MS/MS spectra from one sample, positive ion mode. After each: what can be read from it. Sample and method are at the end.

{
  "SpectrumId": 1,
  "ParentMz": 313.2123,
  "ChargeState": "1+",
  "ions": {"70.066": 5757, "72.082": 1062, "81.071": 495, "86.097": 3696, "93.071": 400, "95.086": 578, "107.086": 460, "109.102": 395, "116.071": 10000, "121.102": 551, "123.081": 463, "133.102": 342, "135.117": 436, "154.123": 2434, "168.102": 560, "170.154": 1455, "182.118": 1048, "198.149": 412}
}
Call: Ion C16H29N2O4+, likely [M+H]+ of C16H28N2O4; structure open. Likely class: Carboxylic acids and derivatives. Estimated probability 0.99. Retention time: 12.5 min.
Assigned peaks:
  70.066: C4H8N+
  72.082: C4H10N+
  81.071: C6H9+
  86.097: C5H12N+
  95.086: C7H11+
  107.086: C8H11+
  116.071: C5H10NO2+ (C11H19NO2 lost)
  121.102: C9H13+ (C7H16N2O4 lost)
  123.081: C8H11O+ (C8H18N2O3 lost)
  135.117: C10H15+ (C6H14N2O4 lost)
  154.123: C9H16NO+ (C7H13NO3 lost)
  168.102: C9H14NO2+ (C7H15NO2 lost)
  170.154: C10H20NO+ (C6H9NO3 lost)
  182.118: C10H16NO2+ (C6H13NO2 lost)
  198.149: C11H20NO2+ (C5H9NO2 lost)

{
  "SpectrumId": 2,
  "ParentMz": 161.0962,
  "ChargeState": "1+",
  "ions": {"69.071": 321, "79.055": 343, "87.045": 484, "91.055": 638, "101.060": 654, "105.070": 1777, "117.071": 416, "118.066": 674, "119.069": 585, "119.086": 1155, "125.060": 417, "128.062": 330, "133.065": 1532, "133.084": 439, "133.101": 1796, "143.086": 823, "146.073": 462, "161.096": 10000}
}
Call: Ion formula C11H13O+; adduct and structure open. Estimated probability 0.99. Retention time: 12.4 min.
Assigned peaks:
  69.071: C5H9+ (C6H4O lost)
  79.055: C6H7+ (C5H6O lost)
  91.055: C7H7+ (C4H6O lost)
  105.070: C8H9+ (C3H4O lost)
  117.071: C9H9+ (C2H4O lost)
  119.086: C9H11+ (C2H2O lost)
  128.062: C10H8+•
  133.065: C9H9O+ (C2H4 lost)
  133.101: C10H13+ (CO lost)
  143.086: C11H11+ (H2O lost)
  146.073: C10H10O+•
  161.096: C11H13O+ precursor

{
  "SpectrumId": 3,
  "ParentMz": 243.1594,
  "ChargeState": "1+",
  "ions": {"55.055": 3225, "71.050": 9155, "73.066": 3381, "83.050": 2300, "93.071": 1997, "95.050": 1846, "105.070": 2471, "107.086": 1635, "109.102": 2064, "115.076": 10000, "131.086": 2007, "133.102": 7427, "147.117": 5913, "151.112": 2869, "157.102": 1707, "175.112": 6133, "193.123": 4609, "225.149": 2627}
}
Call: Ion formula C13H23O4+; adduct and structure open. Estimated probability 1.00. Retention time: 12.4 min.
Assigned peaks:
  55.055: C4H7+ (C9H16O4 lost)
  71.050: C4H7O+ (C9H16O3 lost)
  73.066: C4H9O+ (C9H14O3 lost)
  83.050: C5H7O+ (C8H16O3 lost)
  93.071: C7H9+ (C6H14O4 lost)
  95.050: C6H7O+ (C7H16O3 lost)
  105.070: C8H9+ (C5H14O4 lost)
  107.086: C8H11+ (C5H12O4 lost)
  109.102: C8H13+ (C5H10O4 lost)
  115.076: C6H11O2+ (C7H12O2 lost)
  131.086: C10H11+ (C3H12O4 lost)
  133.102: C10H13+ (C3H10O4 lost)
  147.117: C11H15+ (C2H8O4 lost)
  151.112: C10H15O+ (C3H8O3 lost)
  157.102: C12H13+ (CH10O4 lost)
  175.112: C12H15O+ (CH8O3 lost)
  193.123: C12H17O2+ (CH6O2 lost)
  225.149: C13H21O3+ (H2O lost)

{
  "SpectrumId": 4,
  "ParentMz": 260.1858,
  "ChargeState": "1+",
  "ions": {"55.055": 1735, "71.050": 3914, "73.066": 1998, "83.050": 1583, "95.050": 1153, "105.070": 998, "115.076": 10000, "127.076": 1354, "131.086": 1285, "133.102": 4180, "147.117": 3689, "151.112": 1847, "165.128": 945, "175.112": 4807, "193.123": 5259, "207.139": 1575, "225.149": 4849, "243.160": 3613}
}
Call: Ion formula C13H26NO4+; adduct and structure open. Estimated probability 1.00. Retention time: 12.4 min.
Assigned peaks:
  55.055: C4H7+
  71.050: C4H7O+ (C9H19NO3 lost)
  73.066: C4H9O+ (C9H17NO3 lost)
  83.050: C5H7O+ (C8H19NO3 lost)
  95.050: C6H7O+ (C7H19NO3 lost)
  105.070: C8H9+ (C5H17NO4 lost)
  115.076: C6H11O2+ (C7H15NO2 lost)
  127.076: C7H11O2+ (C6H15NO2 lost)
  131.086: C10H11+ (C3H15NO4 lost)
  133.102: C10H13+ (C3H13NO4 lost)
  147.117: C11H15+ (C2H11NO4 lost)
  151.112: C10H15O+ (C3H11NO3 lost)
  165.128: C11H17O+ (C2H9NO3 lost)
  175.112: C12H15O+ (CH11NO3 lost)
  193.123: C12H17O2+ (CH9NO2 lost)
  207.139: C13H19O2+ (2 H2O + NH3 lost)
  225.149: C13H21O3+ (H2O + NH3 lost)
  243.160: C13H23O4+ (NH3 lost)

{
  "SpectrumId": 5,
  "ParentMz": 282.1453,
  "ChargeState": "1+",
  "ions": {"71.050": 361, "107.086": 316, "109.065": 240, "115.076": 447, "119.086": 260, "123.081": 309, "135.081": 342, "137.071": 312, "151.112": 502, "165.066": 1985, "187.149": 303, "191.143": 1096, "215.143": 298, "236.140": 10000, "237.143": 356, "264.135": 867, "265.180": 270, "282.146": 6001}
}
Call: Ion C13H20N3O4+, likely [M+H]+ of C13H19N3O4; structure open. Likely class: Carboxylic acids and derivatives. Estimated probability 0.96. Retention time: 12.4 min.
Assigned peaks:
  115.076: C6H11O2+ (C7H9N3O2 lost)
  151.112: C10H15O+ (C3H5N3O3 lost)
  165.066: C8H9N2O2+ (C5H11NO2 lost)
  191.143: C11H17N3+•
  236.140: C12H18N3O2+ (CH2O2 lost)
  264.135: C13H18N3O3+ (H2O lost)
  282.146: C13H20N3O4+ precursor
Possible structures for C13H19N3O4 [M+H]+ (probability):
  Cc1nc(=O)[nH]c(C)c1CC(=O)NC(C(=O)O)C(C)C: 0.47
  Cc1nn(C)c(=O)c(C(=O)NC(C(=O)O)C(C)C)c1C: 0.05
  something else: 0.48

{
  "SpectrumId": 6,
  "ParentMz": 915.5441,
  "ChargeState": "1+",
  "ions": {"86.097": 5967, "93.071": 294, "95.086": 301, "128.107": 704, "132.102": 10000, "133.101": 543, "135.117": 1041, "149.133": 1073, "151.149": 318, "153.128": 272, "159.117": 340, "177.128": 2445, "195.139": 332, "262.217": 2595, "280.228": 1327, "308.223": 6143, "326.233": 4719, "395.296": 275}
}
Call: Ion formula C46H79N2O16+; adduct and structure open. Likely class: Carboxylic acids and derivatives. Another ion of the same compound would help confirm this. Estimated probability 0.91. Retention time: 12.4 min.
Assigned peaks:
  86.097: C5H12N+
  128.107: C7H14NO+
  132.102: C6H14NO2+
  133.101: C10H13+
  135.117: C10H15+
  149.133: C11H17+
  177.128: C12H17O+
  262.217: C17H28NO+
  280.228: C17H30NO2+
  308.223: C18H30NO3+
  326.233: C18H32NO4+

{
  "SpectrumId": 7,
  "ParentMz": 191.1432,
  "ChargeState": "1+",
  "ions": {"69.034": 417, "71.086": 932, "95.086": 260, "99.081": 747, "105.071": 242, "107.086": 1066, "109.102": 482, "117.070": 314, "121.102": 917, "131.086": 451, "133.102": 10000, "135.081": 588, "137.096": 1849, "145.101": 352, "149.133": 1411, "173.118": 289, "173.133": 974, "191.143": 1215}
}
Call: Ion formula C13H19O+; adduct and structure open. Estimated probability 1.00. Retention time: 12.4 min.
Assigned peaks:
  69.034: C4H5O+ (C9H14 lost)
  71.086: C5H11+ (C8H8O lost)
  99.081: C6H11O+ (C7H8 lost)
  107.086: C8H11+ (C5H8O lost)
  109.102: C8H13+ (C5H6O lost)
  121.102: C9H13+ (C4H6O lost)
  131.086: C10H11+ (C3H8O lost)
  133.102: C10H13+ (C3H6O lost)
  135.081: C9H11O+ (C4H8 lost)
  137.096: C9H13O+ (C4H6 lost)
  149.133: C11H17+ (C2H2O lost)
  173.133: C13H17+ (H2O lost)
  191.143: C13H19O+ precursor

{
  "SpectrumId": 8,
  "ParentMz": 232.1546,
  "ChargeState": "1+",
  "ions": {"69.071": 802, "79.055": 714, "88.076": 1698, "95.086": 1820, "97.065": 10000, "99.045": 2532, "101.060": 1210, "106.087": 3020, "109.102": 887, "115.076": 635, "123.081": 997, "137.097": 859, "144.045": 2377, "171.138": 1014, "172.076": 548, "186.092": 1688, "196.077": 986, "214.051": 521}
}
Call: Ion formula C11H22NO4+; adduct and structure open. Estimated probability 0.99. Retention time: 12.4 min.
Assigned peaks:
  69.071: C5H9+ (C6H13NO4 lost)
  79.055: C6H7+ (C5H15NO4 lost)
  95.086: C7H11+ (C4H11NO4 lost)
  97.065: C6H9O+ (C5H13NO3 lost)
  99.045: C5H7O2+ (C6H15NO2 lost)
  101.060: C5H9O2+ (C6H13NO2 lost)
  109.102: C8H13+ (C3H9NO4 lost)
  115.076: C6H11O2+ (C5H11NO2 lost)
  123.081: C8H11O+ (C3H11NO3 lost)
  137.097: C9H13O+ (C2H9NO3 lost)
  171.138: C10H19O2+ (CH3NO2 lost)

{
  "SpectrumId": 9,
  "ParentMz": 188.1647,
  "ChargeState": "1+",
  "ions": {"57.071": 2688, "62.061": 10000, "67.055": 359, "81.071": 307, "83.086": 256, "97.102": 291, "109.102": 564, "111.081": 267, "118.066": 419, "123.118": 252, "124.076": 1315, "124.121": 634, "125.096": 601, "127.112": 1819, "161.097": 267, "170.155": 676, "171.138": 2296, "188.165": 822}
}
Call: Ion C10H22NO2+, likely [M+H]+ of C10H21NO2; structure open. Estimated probability 0.99. Retention time: 12.4 min.
Assigned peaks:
  57.071: C4H9+ (C6H13NO2 lost)
  62.061: C2H8NO+ (C8H14O lost)
  109.102: C8H13+ (C2H9NO2 lost)
  125.096: C8H13O+ (C2H9NO lost)
  127.112: C8H15O+ (C2H7NO lost)
  170.155: C10H20NO+ (H2O lost)
  171.138: C10H19O2+ (NH3 lost)
  188.165: C10H22NO2+ precursor
Possible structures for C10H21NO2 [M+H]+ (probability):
  NAE 8:0, CCCCCCCC(=O)NCCO: 0.49
  something else: 0.51

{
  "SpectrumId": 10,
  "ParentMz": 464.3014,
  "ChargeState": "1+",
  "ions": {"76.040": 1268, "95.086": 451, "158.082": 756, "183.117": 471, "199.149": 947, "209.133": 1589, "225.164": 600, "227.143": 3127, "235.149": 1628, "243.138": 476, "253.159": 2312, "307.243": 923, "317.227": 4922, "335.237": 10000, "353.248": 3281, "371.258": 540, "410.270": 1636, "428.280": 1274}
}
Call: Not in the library, but it fragments like glycocholic acid (CC(CCC(=O)NCC(=O)O)C1CCC2C3C(O)CC4CC(O)CCC4(C)C3CC(O)C12C) offset by -2.0157 = -H2. (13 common, 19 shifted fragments) Formula C26H41NO6, [M+H]+. The scaffold is a hypothesis. Retention time: 12.4 min.
Assigned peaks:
  76.040: C2H6NO2+
  158.082: C7H12NO3+
  183.117: C14H15+
  199.149: C15H19+
  209.133: C16H17+
  225.164: C17H21+
  227.143: C16H19O+
  235.149: C18H19+
  253.159: C18H21O+
  307.243: C23H31+ (C3H11NO6 lost)
  317.227: C24H29+ (C2H13NO6 lost)
  335.237: C24H31O+ (C2H11NO5 lost)
  353.248: C24H33O2+ (C2H9NO4 lost)
  410.270: C26H36NO3+ (3 H2O lost)
  428.280: C26H38NO4+ (2 H2O lost)

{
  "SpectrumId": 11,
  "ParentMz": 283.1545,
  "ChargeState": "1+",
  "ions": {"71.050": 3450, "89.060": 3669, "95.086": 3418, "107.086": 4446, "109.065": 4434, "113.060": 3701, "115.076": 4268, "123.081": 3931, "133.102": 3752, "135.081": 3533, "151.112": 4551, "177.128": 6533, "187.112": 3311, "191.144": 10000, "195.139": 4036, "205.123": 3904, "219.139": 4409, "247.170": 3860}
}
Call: Ion formula C15H23O5+; adduct and structure open. Estimated probability 1.00. Retention time: 12.4 min.
Assigned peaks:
  71.050: C4H7O+
  89.060: C4H9O2+ (C11H14O3 lost)
  95.086: C7H11+ (C8H12O5 lost)
  107.086: C8H11+ (C7H12O5 lost)
  109.065: C7H9O+ (C8H14O4 lost)
  113.060: C6H9O2+ (C9H14O3 lost)
  115.076: C6H11O2+ (C9H12O3 lost)
  123.081: C8H11O+ (C7H12O4 lost)
  133.102: C10H13+ (C5H10O5 lost)
  135.081: C9H11O+ (C6H12O4 lost)
  151.112: C10H15O+ (C5H8O4 lost)
  177.128: C12H17O+ (C3H6O4 lost)
  187.112: C13H15O+ (C2H8O4 lost)
  191.144: C13H19O+ (C2H4O4 lost)
  195.139: C12H19O2+ (C3H4O3 lost)
  205.123: C13H17O2+ (C2H6O3 lost)
  219.139: C14H19O2+ (CH2O2 + H2O lost)

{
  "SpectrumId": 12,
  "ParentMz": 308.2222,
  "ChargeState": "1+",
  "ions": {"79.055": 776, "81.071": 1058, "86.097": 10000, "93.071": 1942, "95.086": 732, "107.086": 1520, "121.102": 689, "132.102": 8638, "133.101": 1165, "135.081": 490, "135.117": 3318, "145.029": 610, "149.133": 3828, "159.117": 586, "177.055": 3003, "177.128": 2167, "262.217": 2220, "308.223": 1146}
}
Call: Ion formula C18H30NO3+; adduct and structure open. Likely class: Carboxylic acids and derivatives. Estimated probability 1.00. Co-elutes with scan 6, which gives this ion as a fragment: possibly formed in the source. Retention time: 12.4 min.
Assigned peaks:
  79.055: C6H7+
  81.071: C6H9+
  86.097: C5H12N+
  93.071: C7H9+
  95.086: C7H11+
  107.086: C8H11+
  121.102: C9H13+ (C9H17NO3 lost)
  132.102: C6H14NO2+ (C12H16O lost)
  133.101: C10H13+ (C8H17NO3 lost)
  135.081: C9H11O+ (C9H19NO2 lost)
  135.117: C10H15+ (C8H15NO3 lost)
  145.029: C9H5O2+ (C9H25NO lost)
  149.133: C11H17+ (C7H13NO3 lost)
  159.117: C12H15+ (C6H15NO3 lost)
  177.128: C12H17O+ (C6H13NO2 lost)
  262.217: C17H28NO+ (CH2O2 lost)
  308.223: C18H30NO3+ precursor

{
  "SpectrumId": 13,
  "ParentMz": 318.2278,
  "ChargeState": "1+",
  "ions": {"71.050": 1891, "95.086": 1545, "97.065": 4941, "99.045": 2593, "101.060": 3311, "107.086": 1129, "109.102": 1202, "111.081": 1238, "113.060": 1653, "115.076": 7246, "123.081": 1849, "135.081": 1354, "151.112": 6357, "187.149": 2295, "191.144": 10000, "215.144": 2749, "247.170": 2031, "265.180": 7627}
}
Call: Ion C16H32NO5+, likely [M+NH4]+ of C16H28O5; structure open. Estimated probability 0.98. Retention time: 12.4 min.
Assigned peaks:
  71.050: C4H7O+
  95.086: C7H11+
  97.065: C6H9O+
  99.045: C5H7O2+
  101.060: C5H9O2+
  107.086: C8H11+
  109.102: C8H13+
  111.081: C7H11O+
  113.060: C6H9O2+
  115.076: C6H11O2+
  123.081: C8H11O+ (C8H21NO4 lost)
  135.081: C9H11O+ (C7H21NO4 lost)
  151.112: C10H15O+ (C6H17NO4 lost)
  187.149: C14H19+ (C2H13NO5 lost)
  191.144: C13H19O+ (C3H13NO4 lost)
  215.144: C15H19O+ (CH13NO4 lost)
  247.170: C16H23O2+ (H9NO3 lost)
  265.180: C16H25O3+ (2 H2O + NH3 lost)

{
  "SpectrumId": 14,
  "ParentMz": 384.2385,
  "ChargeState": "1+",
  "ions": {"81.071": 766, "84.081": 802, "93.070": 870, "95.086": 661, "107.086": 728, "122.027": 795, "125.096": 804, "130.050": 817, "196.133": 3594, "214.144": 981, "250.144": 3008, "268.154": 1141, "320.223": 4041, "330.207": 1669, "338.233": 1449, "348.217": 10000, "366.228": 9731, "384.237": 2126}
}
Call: Ion formula C20H34NO6+; adduct and structure open. Estimated probability 1.00. Retention time: 12.4 min.
Assigned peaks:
  81.071: C6H9+
  84.081: C5H10N+
  93.070: C7H9+
  95.086: C7H11+
  107.086: C8H11+
  125.096: C8H13O+
  130.050: C5H8NO3+
  196.133: C11H18NO2+ (C9H16O4 lost)
  214.144: C11H20NO3+ (C9H14O3 lost)
  250.144: C14H20NO3+ (C6H14O3 lost)
  268.154: C14H22NO4+ (C6H12O2 lost)
  320.223: C19H30NO3+ (CH2O2 + H2O lost)
  330.207: C20H28NO3+ (3 H2O lost)
  338.233: C19H32NO4+ (CH2O2 lost)
  348.217: C20H30NO4+ (2 H2O lost)
  366.228: C20H32NO5+ (H2O lost)
  384.237: C20H34NO6+ precursor

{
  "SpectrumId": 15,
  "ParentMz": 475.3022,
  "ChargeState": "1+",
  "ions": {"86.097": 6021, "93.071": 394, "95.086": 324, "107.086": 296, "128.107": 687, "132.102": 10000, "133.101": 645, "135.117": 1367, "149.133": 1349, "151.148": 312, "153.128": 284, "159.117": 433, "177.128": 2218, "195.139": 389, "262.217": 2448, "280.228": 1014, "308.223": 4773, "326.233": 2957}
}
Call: Ion C23H43N2O8+, likely [M+NH4]+ of C23H39NO8; structure open. Likely class: Carboxylic acids and derivatives. Estimated probability 0.92. Retention time: 12.4 min.
Assigned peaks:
  86.097: C5H12N+
  128.107: C7H14NO+
  132.102: C6H14NO2+
  133.101: C10H13+
  135.117: C10H15+
  149.133: C11H17+
  159.117: C12H15+
  177.128: C12H17O+
  262.217: C17H28NO+
  280.228: C17H30NO2+ (C6H13NO6 lost)
  308.223: C18H30NO3+ (C5H13NO5 lost)
  326.233: C18H32NO4+ (C5H11NO4 lost)
Possible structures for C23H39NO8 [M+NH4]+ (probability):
  CCC=CCC1C(CC(=O)NC(C(=O)O)C(C)CC)CCC1OC1OCC(O)C(O)C1O (in silico): 0.10
  something else: 0.90

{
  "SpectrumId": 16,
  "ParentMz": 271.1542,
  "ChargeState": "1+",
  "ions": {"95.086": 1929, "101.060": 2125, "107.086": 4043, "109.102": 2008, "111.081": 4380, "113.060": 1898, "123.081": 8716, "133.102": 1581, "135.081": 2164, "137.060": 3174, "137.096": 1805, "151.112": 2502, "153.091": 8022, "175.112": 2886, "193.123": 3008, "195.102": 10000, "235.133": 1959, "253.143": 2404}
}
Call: Ion formula C14H23O5+; adduct and structure open. Estimated probability 0.93. Retention time: 12.5 min.
Assigned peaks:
  95.086: C7H11+ (C7H12O5 lost)
  101.060: C5H9O2+ (C9H14O3 lost)
  107.086: C8H11+ (C6H12O5 lost)
  109.102: C8H13+ (C6H10O5 lost)
  111.081: C7H11O+ (C7H12O4 lost)
  113.060: C6H9O2+ (C8H14O3 lost)
  123.081: C8H11O+ (C6H12O4 lost)
  133.102: C10H13+ (C4H10O5 lost)
  135.081: C9H11O+ (C5H12O4 lost)
  137.060: C8H9O2+ (C6H14O3 lost)
  137.096: C9H13O+ (C5H10O4 lost)
  151.112: C10H15O+ (C4H8O4 lost)
  153.091: C9H13O2+ (C5H10O3 lost)
  175.112: C12H15O+ (C2H8O4 lost)
  193.123: C12H17O2+ (C2H6O3 lost)
  195.102: C11H15O3+ (C3H8O2 lost)
  235.133: C14H19O3+ (2 H2O lost)
  253.143: C14H21O4+ (H2O lost)

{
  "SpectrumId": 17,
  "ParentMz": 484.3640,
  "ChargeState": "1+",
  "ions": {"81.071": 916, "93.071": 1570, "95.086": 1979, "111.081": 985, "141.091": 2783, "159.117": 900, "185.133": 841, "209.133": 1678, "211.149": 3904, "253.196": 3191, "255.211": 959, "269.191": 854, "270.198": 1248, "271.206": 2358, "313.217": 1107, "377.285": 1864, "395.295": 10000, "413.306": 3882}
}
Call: Ion C27H50NO6+, likely [M+NH4]+ of C27H46O6; structure open. Likely class: Steroids and steroid derivatives. Estimated probability 0.98. Retention time: 12.4 min.
Assigned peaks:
  81.071: C6H9+
  93.071: C7H9+
  95.086: C7H11+
  111.081: C7H11O+
  141.091: C8H13O2+
  159.117: C12H15+
  185.133: C14H17+
  209.133: C16H17+
  211.149: C16H19+
  253.196: C19H25+
  255.211: C19H27+
  395.295: C27H39O2+ (H11NO4 lost)
  413.306: C27H41O3+ (H9NO3 lost)
Possible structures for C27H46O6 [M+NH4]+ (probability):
  CC(CCCC(C)C1C(O)CC2C3C(O)CC4CC(O)CCC4(C)C3CC(O)C21C)C(=O)O: 0.18
  CC(CCCC(C)C1CCC2C3C(O)CC4CC(O)C(O)CC4(C)C3CC(O)C12C)C(=O)O: 0.08
  CC(CCCC(C)C1CCC2C3C(O)C(O)C4CC(O)CCC4(C)C3CC(O)C12C)C(=O)O: 0.04
  CC(CCC(O)C(C)C1CCC2C3C(O)CC4CC(O)CCC4(C)C3CC(O)C12C)C(=O)O: 0.03
  something else: 0.67

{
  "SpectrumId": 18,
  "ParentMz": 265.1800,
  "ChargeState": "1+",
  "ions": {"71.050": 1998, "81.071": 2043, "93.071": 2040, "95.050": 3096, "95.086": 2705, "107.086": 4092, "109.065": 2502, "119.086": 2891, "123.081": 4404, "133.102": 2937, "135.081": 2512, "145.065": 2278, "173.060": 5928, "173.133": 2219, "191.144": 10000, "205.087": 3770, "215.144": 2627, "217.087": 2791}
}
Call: Ion formula C16H25O3+; adduct and structure open. Estimated probability 1.00. Retention time: 12.4 min.
Assigned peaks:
  71.050: C4H7O+ (C12H18O2 lost)
  81.071: C6H9+ (C10H16O3 lost)
  93.071: C7H9+ (C9H16O3 lost)
  95.050: C6H7O+ (C10H18O2 lost)
  95.086: C7H11+ (C9H14O3 lost)
  107.086: C8H11+ (C8H14O3 lost)
  109.065: C7H9O+ (C9H16O2 lost)
  119.086: C9H11+ (C7H14O3 lost)
  123.081: C8H11O+ (C8H14O2 lost)
  133.102: C10H13+ (C6H12O3 lost)
  135.081: C9H11O+ (C7H14O2 lost)
  145.065: C10H9O+ (C6H16O2 lost)
  173.133: C13H17+ (C3H8O3 lost)
  191.144: C13H19O+ (C3H6O2 lost)
  215.144: C15H19O+ (CH6O2 lost)

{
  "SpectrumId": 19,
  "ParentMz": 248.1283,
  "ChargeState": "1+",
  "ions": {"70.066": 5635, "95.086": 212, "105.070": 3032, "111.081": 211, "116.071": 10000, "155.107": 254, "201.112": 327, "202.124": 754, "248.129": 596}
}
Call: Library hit: O=C(O)C1CCCN1C(=O)CCc1ccccc1; C14H17NO3; [M+H]+. Retention time: 12.5 min.
Assigned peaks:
  70.066: C4H8N+ pyrrolinium (proline/pyrrolidine immonium)
  105.070: C8H9+ (*CCc1ccccc1)
  116.071: C5H10NO2+ (*N1CCCC1C(=O)O)
  202.124: C13H16NO+ (CH2O2 lost)
  248.129: C14H18NO3+ precursor

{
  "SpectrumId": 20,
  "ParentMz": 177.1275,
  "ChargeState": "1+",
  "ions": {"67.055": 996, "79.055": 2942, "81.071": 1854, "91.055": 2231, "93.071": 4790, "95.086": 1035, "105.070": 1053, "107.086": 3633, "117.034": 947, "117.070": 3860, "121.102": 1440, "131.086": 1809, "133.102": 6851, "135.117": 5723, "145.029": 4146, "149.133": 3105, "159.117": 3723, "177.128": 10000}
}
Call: Ion formula C12H17O+; adduct and structure open. Estimated probability 1.00. Retention time: 12.5 min.
Assigned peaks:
  67.055: C5H7+ (C7H10O lost)
  79.055: C6H7+ (C6H10O lost)
  81.071: C6H9+ (C6H8O lost)
  91.055: C7H7+ (C5H10O lost)
  93.071: C7H9+ (C5H8O lost)
  95.086: C7H11+ (C5H6O lost)
  105.070: C8H9+ (C4H8O lost)
  107.086: C8H11+ (C4H6O lost)
  117.070: C9H9+ (C3H8O lost)
  121.102: C9H13+ (C3H4O lost)
  131.086: C10H11+ (C2H6O lost)
  133.102: C10H13+ (C2H4O lost)
  135.117: C10H15+ (C2H2O lost)
  149.133: C11H17+ (CO lost)
  159.117: C12H15+ (H2O lost)
  177.128: C12H17O+ precursor

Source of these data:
Organism or sample type: Mus musculus
MS platform: Q-Exactive
Study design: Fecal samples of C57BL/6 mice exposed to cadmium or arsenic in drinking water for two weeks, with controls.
Sample metadata: medium: drinking water; strain: C57BL/6; time: 2 weeks exposure; material: feces; method: nanoLC Q-Exactive positive DDA
Study: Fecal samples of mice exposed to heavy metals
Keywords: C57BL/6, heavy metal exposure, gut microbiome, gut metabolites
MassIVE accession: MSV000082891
